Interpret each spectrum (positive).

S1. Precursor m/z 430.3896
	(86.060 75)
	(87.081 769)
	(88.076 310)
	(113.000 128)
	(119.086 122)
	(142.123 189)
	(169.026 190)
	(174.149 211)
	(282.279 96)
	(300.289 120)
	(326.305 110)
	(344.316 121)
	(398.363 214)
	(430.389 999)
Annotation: Best ion formula, uncertain: C25H52NO4+. Retention time: 5.5 min.
Peak assignments: 86.060 C4H8NO+; 87.081 C5H11O+; 88.076 C4H10NO+; 119.086 C9H11+; 142.123 C8H16NO+; 174.149 C9H20NO2+; 282.279 C18H36NO+ (C7H16O3 lost); 300.289 C18H38NO2+ (C7H14O2 lost); 326.305 C20H40NO2+ (C5H12O2 lost); 344.316 C20H42NO3+ (C5H10O lost); 398.363 C24H48NO3+ (CH4O lost); 430.389 precursor

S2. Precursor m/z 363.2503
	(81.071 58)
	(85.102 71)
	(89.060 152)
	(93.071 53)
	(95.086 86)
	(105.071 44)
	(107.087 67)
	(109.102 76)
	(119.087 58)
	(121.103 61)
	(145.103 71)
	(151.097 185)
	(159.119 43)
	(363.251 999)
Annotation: Ion C20H36NaO4+, likely [M+Na]+ of C20H36O4; structure open. This ion alone may not settle the call. Retention time: 5.6 min.
Peak assignments: 81.071 C6H9+; 85.102 C6H13+; 95.086 C7H11+; 109.102 C8H13+; 151.097 C6H15O4+; 363.251 precursor

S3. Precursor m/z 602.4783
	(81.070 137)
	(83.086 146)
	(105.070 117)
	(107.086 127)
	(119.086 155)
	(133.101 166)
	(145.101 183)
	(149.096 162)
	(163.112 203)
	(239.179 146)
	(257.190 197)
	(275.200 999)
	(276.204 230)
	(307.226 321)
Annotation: Best ion formula, uncertain: C37H64NO5+. Retention time: 6.4 min.
Peak assignments: 81.070 C6H9+; 83.086 C6H11+; 105.070 C8H9+; 107.086 C8H11+; 119.086 C9H11+; 133.101 C10H13+; 145.101 C11H13+; 149.096 C10H13O+; 163.112 C11H15O+; 239.179 C18H23+; 257.190 C18H25O+; 275.200 C18H27O2+; 307.226 C19H31O3+

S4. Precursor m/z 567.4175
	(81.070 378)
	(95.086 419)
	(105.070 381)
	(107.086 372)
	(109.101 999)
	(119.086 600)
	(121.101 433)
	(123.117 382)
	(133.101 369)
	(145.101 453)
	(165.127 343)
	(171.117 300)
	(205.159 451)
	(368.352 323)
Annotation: Ion formula C40H55O2+; adduct and structure open. Likely class: Prenol lipids. Retention time: 6.7 min.
Peak assignments: 81.070 C6H9+; 95.086 C7H11+; 105.070 C8H9+; 107.086 C8H11+; 109.101 C8H13+; 119.086 C9H11+; 121.101 C9H13+; 123.117 C9H15+; 133.101 C10H13+; 145.101 C11H13+; 165.127 C11H17O+; 171.117 C13H15+; 205.159 C14H21O+

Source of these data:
Organism or sample type: Zea mays with Bacillus subtilis
Mass spectrometer: Q-Exactive
Preparation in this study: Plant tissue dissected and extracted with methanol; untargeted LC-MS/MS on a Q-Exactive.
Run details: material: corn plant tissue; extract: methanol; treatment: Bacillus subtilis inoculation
Data set: Corn-Bacillus Interaction V
Accession: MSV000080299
